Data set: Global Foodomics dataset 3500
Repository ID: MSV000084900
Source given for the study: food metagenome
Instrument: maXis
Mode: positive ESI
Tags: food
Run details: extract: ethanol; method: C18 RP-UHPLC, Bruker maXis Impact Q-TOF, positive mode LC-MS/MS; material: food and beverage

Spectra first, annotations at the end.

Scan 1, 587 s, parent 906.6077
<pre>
603.535=100 C39H71O4+
604.537=42
305.979=30
605.541=11
188.090=9 C8H14NO4+
220.035=6 C7H11NO5P+
304.080=5 C15H14NO6+
306.979=5
904.480=4
822.566=4
</pre>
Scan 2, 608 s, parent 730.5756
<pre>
339.288=100 C21H39O3+
184.071=32 C5H15NO4P+
340.291=25
392.293=17
307.303=17
118.085=11 C5H12NO2+
575.504=11
589.552=9 C39H73O3+ loss of C2H8NO4P
730.572=9 precursor
265.252=6 C18H33O+
</pre>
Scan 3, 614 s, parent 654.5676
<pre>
521.458=100
355.285=91
437.361=69 C27H49O4+
381.298=34 C23H41O4+
409.328=34 C25H45O4+
522.459=31
465.400=30
383.311=27 C23H43O4+
411.341=23 C25H47O4+
183.173=21 C12H23O+
</pre>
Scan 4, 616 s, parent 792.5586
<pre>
651.535=100 C43H71O4+ loss of C2H8NO4P
184.072=74 C5H15NO4P+
652.540=40
605.549=20 C39H73O4+ loss of C6H6NO4P
606.558=11
653.541=9
185.077=8
186.080=7
341.302=6 C21H41O3+
267.267=5 C18H35O+
</pre>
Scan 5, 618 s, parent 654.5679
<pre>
355.284=100
521.457=92
437.363=53
522.463=41
99.080=32 C6H11O+
381.294=27 C23H41O4+
411.348=27
409.336=25
383.313=25 C23H43O4+
543.432=16
</pre>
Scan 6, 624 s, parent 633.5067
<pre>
633.507=100 precursor
355.284=16 C21H39O4+
523.471=11 C33H63O4+ loss of C4H7NaO2
383.316=9 C23H43O4+
545.463=9
377.266=7 C21H38NaO4+
356.288=6
405.296=5 C23H42NaO4+
411.350=4
524.466=4
</pre>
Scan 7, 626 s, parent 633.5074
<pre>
633.508=100 precursor
355.283=13 C21H39O4+
523.471=12 C33H63O4+ loss of C4H7NaO2
545.457=7 C35H61O4+ loss of C2H9NaO2
383.316=5 C23H43O4+
377.268=5
356.289=4
268.299=3
521.452=3
546.460=3
</pre>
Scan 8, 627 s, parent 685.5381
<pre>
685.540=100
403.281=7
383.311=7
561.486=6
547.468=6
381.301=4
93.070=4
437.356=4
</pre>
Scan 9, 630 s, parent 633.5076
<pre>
633.507=100 precursor
523.472=13 C33H63O4+ loss of C4H7NaO2
355.284=12 C21H39O4+
383.315=9 C23H43O4+
377.266=7 C21H38NaO4+
405.298=6
545.457=6 C35H61O4+ loss of C2H9NaO2
524.479=5
384.319=3
546.457=3
</pre>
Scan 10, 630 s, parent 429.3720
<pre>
165.089=100 C10H13O2+
429.370=26 precursor
205.119=23
163.111=22 C11H15O+
191.105=21 C12H15O2+
177.088=14
219.136=11 C14H19O2+
166.093=11
233.154=9
175.109=8 C12H15O+
</pre>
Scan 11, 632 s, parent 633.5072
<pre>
633.506=100 precursor
355.284=13 C21H39O4+
523.471=11 C33H63O4+ loss of C4H7NaO2
383.315=9 C23H43O4+
545.454=8
377.266=5 C21H38NaO4+
405.296=4 C23H42NaO4+
524.476=4
356.285=3
546.459=3
</pre>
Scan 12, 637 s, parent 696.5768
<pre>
355.284=100
409.329=52 C25H45O4+
549.489=45
381.301=36
573.489=27
383.313=26 C23H43O4+
550.492=26 C38H64NO+ loss of C3H14O6
356.290=21
211.206=13 C14H27O+
410.333=11
</pre>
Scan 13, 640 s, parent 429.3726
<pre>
165.090=100 C10H13O2+
177.089=27 C11H13O2+
163.112=25 C11H15O+
205.123=18 C13H17O2+
429.375=14
191.105=11 C12H15O2+
149.093=9
166.091=9
233.153=9 C15H21O2+ loss of C14H28
135.076=7
</pre>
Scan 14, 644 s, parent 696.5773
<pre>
355.283=100 C21H39O4+
409.331=56 C25H45O4+
549.490=47
356.287=30
383.315=23 C23H43O4+
381.299=18 C23H41O4+
550.495=18
410.337=12
211.205=11 C14H27O+
573.489=10
</pre>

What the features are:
1 (906.6077): Likely formula C47H88NO13P ([M+H]+, ion C47H89NO13P+). Confidence 0.99.
Chance of each structure for C47H88NO13P [M+H]+: CCCCCC=CCC=CCCCCCCCC(=O)OC(COC(=O)CCCCCCCCCCCCCCCCC)COP(=O)(O)OCCNCC1(O)OCC(O)C(O)C1O 46%; none of these 54%
2 (730.5756): The ion is C41H81NO7P+.
3 (654.5676): The ion is C39H76NO6+.
4 (792.5586): The ion is C45H79NO8P+. Confidence 0.97.
5 (654.5679): The ion is C39H76NO6+.
6 (633.5067): Likely formula C37H70O6 ([M+Na]+, ion C37H70NaO6+). Class: Glycerolipids. Confidence 0.95.
7 (633.5074): Likely formula C37H70O6 ([M+Na]+, ion C37H70NaO6+).
8 (685.5381): Unassigned.
9 (633.5076): Likely formula C37H70O6 ([M+Na]+, ion C37H70NaO6+).
10 (429.3720): The ion is C29H49O2+. Class: Prenol lipids. Confidence 0.98.
Chance of each structure for C29H48O2 [M+H]+: Cc1c(C)c2c(c(C)c1O)CCC(C)(C=CCC(C)CCCC(C)CCCC(C)C)O2 26%; none of these 74%
11 (633.5072): Likely formula C37H70O6 ([M+Na]+, ion C37H70NaO6+). Confidence 0.99.
12 (696.5768): The ion is C41H78NO7+. Confidence 0.95.
13 (429.3726): The ion is C29H49O2+.
Chance of each structure for C29H48O2 [M+H]+: Cc1c(C)c2c(c(C)c1O)CCC(C)(C=CCC(C)CCCC(C)CCCC(C)C)O2 26%; none of these 74%
14 (696.5773): The ion is C41H78NO7+. Class: Glycerolipids. Confidence 0.95.
